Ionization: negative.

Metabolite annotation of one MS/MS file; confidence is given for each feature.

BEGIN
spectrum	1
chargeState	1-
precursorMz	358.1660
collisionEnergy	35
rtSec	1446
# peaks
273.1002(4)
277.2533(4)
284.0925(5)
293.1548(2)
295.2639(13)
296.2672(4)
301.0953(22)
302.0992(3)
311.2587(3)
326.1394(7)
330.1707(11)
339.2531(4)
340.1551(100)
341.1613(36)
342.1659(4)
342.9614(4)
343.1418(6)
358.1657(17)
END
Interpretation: C20H24NO5-; most likely C20H25NO5 as [M-H]-. No structure assigned. Confidence 0.95.
Peaks: 358.1657 C20H24NO5- (precursor) | 340.1551 C20H22NO4- (loss of H2O) | 330.1707 C19H24NO4- (loss of CO) | 326.1394 C19H20NO4- (loss of CH4O) | 301.0953 C16H15NO5-• | 284.0925 C16H14NO4- (loss of C4H10O)

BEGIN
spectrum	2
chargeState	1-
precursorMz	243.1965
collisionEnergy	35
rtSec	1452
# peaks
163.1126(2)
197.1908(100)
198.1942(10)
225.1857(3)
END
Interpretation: The ion is C14H27O3-. Confidence 1.00.
Peaks: 197.1908 C13H25O- (loss of CH2O2)

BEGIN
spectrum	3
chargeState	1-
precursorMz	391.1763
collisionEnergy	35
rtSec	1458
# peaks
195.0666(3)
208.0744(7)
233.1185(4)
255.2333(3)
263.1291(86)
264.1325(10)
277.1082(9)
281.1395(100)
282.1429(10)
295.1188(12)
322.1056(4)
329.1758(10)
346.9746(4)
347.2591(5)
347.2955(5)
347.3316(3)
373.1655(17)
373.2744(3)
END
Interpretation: C21H27O7-; most likely C21H28O7 as [M-H]-. No structure assigned. Confidence 0.99.
Peaks: 373.1655 C21H25O6- (loss of H2O) | 329.1758 C20H25O4- (loss of CH2O3) | 295.1188 C15H19O6- (loss of C6H8O) | 281.1395 C15H21O5- | 277.1082 C15H17O5- | 263.1291 C15H19O4- | 233.1185 C14H17O3-

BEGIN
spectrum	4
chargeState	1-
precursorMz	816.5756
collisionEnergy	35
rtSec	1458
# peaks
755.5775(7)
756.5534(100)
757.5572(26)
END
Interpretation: Tentative composition C44H83NO10P-.
Peaks: 756.5534 C42H79NO8P- (loss of C2H4O2)

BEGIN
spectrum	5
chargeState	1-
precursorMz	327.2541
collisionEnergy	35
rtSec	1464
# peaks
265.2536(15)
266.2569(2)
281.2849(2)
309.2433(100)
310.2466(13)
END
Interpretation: C19H35O4-; most likely C19H36O4 as [M-H]-. No structure assigned. Confidence 0.98.
Candidates for C19H36O4 [M-H]-, with the chance of each: Nonadecandioic acid, O=C(O)CCCCCCCCCCCCCCCCCC(=O)O 0.27 | not listed 0.73
Peaks: 309.2433 C19H33O3- (loss of H2O) | 265.2536 C18H33O- (loss of CH2O3)

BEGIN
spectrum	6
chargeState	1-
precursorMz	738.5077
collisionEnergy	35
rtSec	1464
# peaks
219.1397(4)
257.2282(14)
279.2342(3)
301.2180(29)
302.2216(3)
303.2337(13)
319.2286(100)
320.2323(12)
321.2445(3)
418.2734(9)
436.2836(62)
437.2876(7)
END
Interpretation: The ion is C41H73NO8P-. Confidence 1.00.
Peaks: 436.2836 C21H43NO6P- | 418.2734 C21H41NO5P- | 319.2286 C20H31O3- | 303.2337 C20H31O2- | 301.2180 C20H29O2- | 257.2282 C19H29- | 219.1397 C14H19O2-

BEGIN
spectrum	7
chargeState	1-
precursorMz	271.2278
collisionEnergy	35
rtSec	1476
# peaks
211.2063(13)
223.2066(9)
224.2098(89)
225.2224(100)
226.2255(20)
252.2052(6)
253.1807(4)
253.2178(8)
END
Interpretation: The ion is C16H31O3-. Confidence 1.00.
Peaks: 253.2178 C16H29O2- (loss of H2O) | 225.2224 C15H29O- (loss of CH2O2) | 223.2066 C15H27O- (loss of CH4O2) | 211.2063 C14H27O- (loss of C2H4O2)

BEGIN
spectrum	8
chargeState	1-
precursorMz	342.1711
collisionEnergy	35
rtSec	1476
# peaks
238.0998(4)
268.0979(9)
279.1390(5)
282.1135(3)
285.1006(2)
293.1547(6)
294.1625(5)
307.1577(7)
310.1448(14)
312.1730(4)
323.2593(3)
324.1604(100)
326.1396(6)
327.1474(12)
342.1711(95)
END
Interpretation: C20H24NO4-; most likely C20H25NO4 as [M-H]-. No structure assigned. Confidence 0.99.
Peaks: 342.1711 C20H24NO4- (precursor) | 327.1474 C19H21NO4-• | 326.1396 C19H20NO4- (loss of CH4) | 324.1604 C20H22NO3- (loss of H2O) | 310.1448 C19H20NO3- (loss of CH4O) | 279.1390 C19H19O2- (loss of CH5NO2) | 268.0979 C16H14NO3- (loss of C4H10O)

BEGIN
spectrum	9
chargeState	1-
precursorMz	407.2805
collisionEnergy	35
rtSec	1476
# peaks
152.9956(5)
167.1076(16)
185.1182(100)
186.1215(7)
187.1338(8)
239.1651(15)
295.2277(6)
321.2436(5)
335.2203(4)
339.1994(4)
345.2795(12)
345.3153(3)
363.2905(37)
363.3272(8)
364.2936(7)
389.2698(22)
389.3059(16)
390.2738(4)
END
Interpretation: The ion is C24H39O5-. Confidence 0.95.
Candidates for C24H40O5 [M-H]-, with the chance of each: 1,3,12-Trihydroxycholan-24-oic acid, CC(CCC(=O)O)C1CCC2C3CCC4CC(O)CC(O)C4(C)C3CC(O)C12C 0.05 | cholic acid, CC(CCC(=O)O)C1CCC2C3C(O)CC4CC(O)CCC4(C)C3CC(O)C12C 0.04 | 1beta,3alpha,7alpha-Trihydroxy-5beta-cholan-24-oic Acid, CC(CCC(=O)O)C1CCC2C3C(O)CC4CC(O)CC(O)C4(C)C3CCC12C 0.03 | not listed 0.88
Peaks: 389.2698 C24H37O4- (loss of H2O) | 363.2905 C23H39O3- (loss of CO2) | 345.2795 C23H37O2- (loss of CH2O3) | 321.2436 C20H33O3- (loss of C4H6O2) | 295.2277 C18H31O3- | 239.1651 C14H23O3- | 187.1338 C10H19O3- | 185.1182 C10H17O3- | 167.1076 C10H15O2-

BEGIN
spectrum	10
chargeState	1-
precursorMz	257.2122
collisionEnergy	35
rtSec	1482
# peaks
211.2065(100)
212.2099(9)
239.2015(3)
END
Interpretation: The ion is C15H29O3-. Class: Fatty Acyls. Confidence 1.00.
Peaks: 211.2065 C14H27O- (loss of CH2O2)

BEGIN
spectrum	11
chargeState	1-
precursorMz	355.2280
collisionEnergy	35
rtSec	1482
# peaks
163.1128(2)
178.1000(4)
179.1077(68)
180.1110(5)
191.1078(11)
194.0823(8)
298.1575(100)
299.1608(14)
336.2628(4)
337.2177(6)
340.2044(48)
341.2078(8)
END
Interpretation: C23H31O3-; most likely C23H32O3 as [M-H]-. No structure assigned. Confidence 0.98.
Peaks: 340.2044 C22H28O3-• | 337.2177 C23H29O2- (loss of H2O) | 298.1575 C19H22O3-• | 191.1078 C12H15O2- | 179.1077 C11H15O2-

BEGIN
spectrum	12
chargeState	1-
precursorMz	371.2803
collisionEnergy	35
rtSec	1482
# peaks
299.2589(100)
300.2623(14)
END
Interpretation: The ion is C21H39O5-. Confidence 0.95.
Peaks: 299.2589 C18H35O3- (loss of C3H4O2)

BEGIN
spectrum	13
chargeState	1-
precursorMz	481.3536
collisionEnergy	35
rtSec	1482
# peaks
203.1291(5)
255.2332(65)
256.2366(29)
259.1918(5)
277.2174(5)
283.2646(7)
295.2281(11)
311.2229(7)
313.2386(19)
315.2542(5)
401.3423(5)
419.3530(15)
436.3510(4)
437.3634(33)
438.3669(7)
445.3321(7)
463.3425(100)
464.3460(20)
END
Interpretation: C28H49O6-; most likely C28H50O6 as [M-H]-. No structure assigned. Confidence 0.93.
Peaks: 463.3425 C28H47O5- (loss of H2O) | 445.3321 C28H45O4- (loss of 2 H2O) | 437.3634 C27H49O4- (loss of CO2) | 419.3530 C27H47O3- (loss of CH2O3) | 401.3423 C27H45O2- (loss of CH4O4) | 315.2542 C18H35O4- | 313.2386 C18H33O4- | 311.2229 C18H31O4- | 295.2281 C18H31O3- | 283.2646 C18H35O2- | 277.2174 C18H29O2- | 259.1918 C14H27O4- | 255.2332 C16H31O2- | 203.1291 C10H19O4-

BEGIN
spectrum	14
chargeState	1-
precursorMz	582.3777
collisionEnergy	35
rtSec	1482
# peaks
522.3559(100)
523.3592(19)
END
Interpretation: The ion is C28H57NO9P-. Confidence 0.97.
Peaks: 522.3559 C26H53NO7P- (loss of C2H4O2)

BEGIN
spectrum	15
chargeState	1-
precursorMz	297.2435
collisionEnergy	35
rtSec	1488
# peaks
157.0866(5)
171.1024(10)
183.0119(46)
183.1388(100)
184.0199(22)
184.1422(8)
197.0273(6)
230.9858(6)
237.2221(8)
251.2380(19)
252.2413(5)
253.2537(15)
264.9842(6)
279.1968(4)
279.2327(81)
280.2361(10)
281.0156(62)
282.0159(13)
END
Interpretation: The ion is C18H33O3-. Confidence 1.00.
Peaks: 279.2327 C18H31O2- (loss of H2O) | 253.2537 C17H33O- (loss of CO2) | 251.2380 C17H31O- (loss of CH2O2) | 237.2221 C16H29O- (loss of C2H4O2) | 183.1388 C11H19O2- | 171.1024 C9H15O3- | 157.0866 C8H13O3-

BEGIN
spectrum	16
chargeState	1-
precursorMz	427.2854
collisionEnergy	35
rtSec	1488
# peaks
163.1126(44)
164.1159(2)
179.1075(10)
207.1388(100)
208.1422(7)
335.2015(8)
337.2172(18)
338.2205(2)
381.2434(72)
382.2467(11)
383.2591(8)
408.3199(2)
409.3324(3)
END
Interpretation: C27H39O4-; most likely C27H40O4 as [M-H]-. No structure assigned. Confidence 0.99.
Peaks: 383.2591 C25H35O3- (loss of C2H4O) | 381.2434 C25H33O3- (loss of C2H6O) | 337.2172 C23H29O2- (loss of C4H10O2) | 207.1388 C13H19O2- | 179.1075 C11H15O2- | 163.1126 C11H15O-

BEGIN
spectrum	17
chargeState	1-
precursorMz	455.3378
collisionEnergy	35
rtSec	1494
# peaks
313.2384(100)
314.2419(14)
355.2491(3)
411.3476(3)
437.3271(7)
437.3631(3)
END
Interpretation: C26H47O6-; most likely C26H48O6 as [M-H]-. No structure assigned. Confidence 0.94.
Peaks: 437.3271 C26H45O5- (loss of H2O) | 313.2384 C18H33O4-

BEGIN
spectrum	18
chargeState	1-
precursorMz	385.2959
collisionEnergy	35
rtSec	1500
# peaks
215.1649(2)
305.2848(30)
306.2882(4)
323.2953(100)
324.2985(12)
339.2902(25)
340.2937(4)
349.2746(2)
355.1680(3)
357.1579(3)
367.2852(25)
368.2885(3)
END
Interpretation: The ion is C22H41O5-. Confidence 1.00.
Peaks: 367.2852 C22H39O4- (loss of H2O) | 339.2902 C21H39O3- (loss of CH2O2) | 323.2953 C21H39O2- (loss of CH2O3) | 305.2848 C21H37O- (loss of CH4O4)

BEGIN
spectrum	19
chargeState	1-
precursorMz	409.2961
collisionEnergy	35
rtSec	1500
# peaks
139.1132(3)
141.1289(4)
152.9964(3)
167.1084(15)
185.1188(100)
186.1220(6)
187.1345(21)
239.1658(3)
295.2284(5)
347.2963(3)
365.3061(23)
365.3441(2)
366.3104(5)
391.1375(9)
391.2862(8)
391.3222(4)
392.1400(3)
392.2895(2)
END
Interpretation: C24H41O5-; most likely C24H42O5 as [M-H]-. No structure assigned. Confidence 0.95.
Candidates for C24H42O5 [M-H]-, with the chance of each: 3-(3-hydroxytetradec-2-enoyloxy)dec-2-enoic acid, CCCCCCCCCCCC(O)=CC(=O)OC(=CC(=O)O)CCCCCCC 0.11 | CCCCCCCCC12CCCCC1(CCCCCCCC)C(=O)OOOC2=O 0.06 | not listed 0.83
Peaks: 391.2862 C24H39O4- (loss of H2O) | 365.3061 C23H41O3- (loss of CO2) | 295.2284 C18H31O3- | 187.1345 C10H19O3- | 185.1188 C10H17O3- | 167.1084 C10H15O2-

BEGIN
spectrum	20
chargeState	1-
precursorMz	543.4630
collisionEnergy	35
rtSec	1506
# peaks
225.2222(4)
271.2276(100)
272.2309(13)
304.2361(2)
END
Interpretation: The ion is C32H63O6-. Confidence 1.00.
Peaks: 271.2276 C16H31O3- | 225.2222 C15H29O-

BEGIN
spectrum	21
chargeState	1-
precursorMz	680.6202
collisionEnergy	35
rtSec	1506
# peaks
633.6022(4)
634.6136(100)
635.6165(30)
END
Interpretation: The ion is C42H82NO5-. Confidence 0.93.
Peaks: 634.6136 C41H80NO3- (loss of CH2O2)

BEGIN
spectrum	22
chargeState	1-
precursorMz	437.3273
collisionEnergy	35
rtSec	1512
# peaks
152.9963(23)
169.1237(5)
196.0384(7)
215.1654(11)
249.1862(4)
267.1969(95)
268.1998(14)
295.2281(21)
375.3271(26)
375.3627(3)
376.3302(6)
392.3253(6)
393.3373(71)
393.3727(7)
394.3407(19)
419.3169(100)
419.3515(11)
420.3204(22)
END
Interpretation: The ion is C26H45O5-. Confidence 0.97.
Peaks: 419.3169 C26H43O4- (loss of H2O) | 393.3373 C25H45O3- (loss of CO2) | 375.3271 C25H43O2- (loss of CH2O3) | 295.2281 C18H31O3- | 267.1969 C16H27O3- | 215.1654 C12H23O3- | 169.1237 C10H17O2-

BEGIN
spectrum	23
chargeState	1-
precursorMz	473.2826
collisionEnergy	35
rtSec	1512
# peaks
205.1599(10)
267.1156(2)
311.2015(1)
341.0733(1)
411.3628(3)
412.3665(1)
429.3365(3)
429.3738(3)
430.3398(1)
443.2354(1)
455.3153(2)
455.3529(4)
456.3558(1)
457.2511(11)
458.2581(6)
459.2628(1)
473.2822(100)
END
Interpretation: C28H42O4P-; most likely C28H43O4P as [M-H]-. No structure assigned. Confidence 0.91.
Candidates for C28H43O4P [M-H]-, with the chance of each: bis(3,5-ditert-butyl-4-hydroxyphenyl)phosphinic acid, CC(C)(C)c1cc(P(=O)(O)c2cc(C(C)(C)C)c(O)c(C(C)(C)C)c2)cc(C(C)(C)C)c1O 0.12 | bis(2,4-ditert-butylphenyl) hydrogen phosphate, CC(C)(C)c1ccc(OP(=O)(O)Oc2ccc(C(C)(C)C)cc2C(C)(C)C)c(C(C)(C)C)c1 0.07 | bis(3,5-ditert-butylphenyl) hydrogen phosphate, CC(C)(C)c1cc(OP(=O)(O)Oc2cc(C(C)(C)C)cc(C(C)(C)C)c2)cc(C(C)(C)C)c1 0.03 | not listed 0.78
Peaks: 473.2822 C28H42O4P- (precursor) | 458.2581 C27H39O4P-• | 457.2511 C27H38O4P- (loss of CH4) | 443.2354 C26H36O4P- (loss of C2H6) | 267.1156 C14H20O3P- | 205.1599 C14H21O-

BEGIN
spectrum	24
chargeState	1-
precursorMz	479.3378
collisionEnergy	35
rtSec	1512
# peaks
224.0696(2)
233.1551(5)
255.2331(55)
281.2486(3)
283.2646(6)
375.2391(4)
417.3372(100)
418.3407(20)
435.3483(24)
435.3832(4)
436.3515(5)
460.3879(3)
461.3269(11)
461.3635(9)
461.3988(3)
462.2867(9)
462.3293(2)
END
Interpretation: The ion is C28H47O6-. Confidence 0.99.
Peaks: 461.3269 C28H45O5- (loss of H2O) | 435.3483 C27H47O4- (loss of CO2) | 417.3372 C27H45O3- (loss of CH2O3) | 283.2646 C18H35O2- | 255.2331 C16H31O2- | 233.1551 C15H21O2-

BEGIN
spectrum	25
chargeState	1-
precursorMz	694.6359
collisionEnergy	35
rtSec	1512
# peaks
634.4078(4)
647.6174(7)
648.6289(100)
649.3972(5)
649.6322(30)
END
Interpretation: The ion is C43H84NO5-. Confidence 0.98.
Peaks: 648.6289 C42H82NO3- (loss of CH2O2)

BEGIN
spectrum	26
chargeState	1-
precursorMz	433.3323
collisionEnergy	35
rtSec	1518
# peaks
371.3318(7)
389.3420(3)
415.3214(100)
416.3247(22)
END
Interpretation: C27H45O4-; most likely C27H46O4 as [M-H]-. No structure assigned. Confidence 0.97.
Peaks: 415.3214 C27H43O3- (loss of H2O) | 371.3318 C26H43O- (loss of CH2O3)

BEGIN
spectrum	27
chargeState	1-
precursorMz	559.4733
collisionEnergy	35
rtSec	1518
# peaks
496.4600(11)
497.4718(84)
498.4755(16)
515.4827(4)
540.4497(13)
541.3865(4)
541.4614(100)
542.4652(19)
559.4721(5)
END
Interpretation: C36H63O4-; most likely C36H64O4 as [M-H]-. No structure assigned. Confidence 0.99.
Candidates for C36H64O4 [M-H]-, with the chance of each: CCCCCCC1C=CC(CCCCCCCC(=O)O)C(C=CCCCCCCCC(=O)O)C1CCCCCC 0.12 | CCCCCC1C=CC(CCCCCCCCC(=O)O)C(CC=CCCCCCCCC(=O)O)C1CCCCC 0.07 | CCCCCCC=CC1C(CCCCCC)C=CC(CCCCCCCC(=O)O)C1CCCCCCCC(=O)O 0.06 | not listed 0.75
Peaks: 559.4721 C36H63O4- (precursor) | 541.4614 C36H61O3- (loss of H2O) | 515.4827 C35H63O2- (loss of CO2) | 497.4718 C35H61O- (loss of CH2O3)

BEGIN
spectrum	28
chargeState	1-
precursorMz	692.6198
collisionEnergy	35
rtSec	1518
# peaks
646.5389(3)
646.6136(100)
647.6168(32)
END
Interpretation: The ion is C43H82NO5-. Class: Sphingolipids. Confidence 0.99.
Peaks: 646.6136 C42H80NO3- (loss of CH2O2)

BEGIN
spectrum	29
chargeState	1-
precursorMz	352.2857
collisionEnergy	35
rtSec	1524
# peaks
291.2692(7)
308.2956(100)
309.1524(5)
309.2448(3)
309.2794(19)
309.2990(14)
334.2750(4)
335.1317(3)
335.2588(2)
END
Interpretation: The ion is C21H38NO3-. Confidence 0.94.
Peaks: 334.2750 C21H36NO2- (loss of H2O) | 309.2794 C20H37O2- (loss of HNCO) | 308.2956 C20H38NO- (loss of CO2) | 291.2692 C20H35O- (loss of CH3NO2)
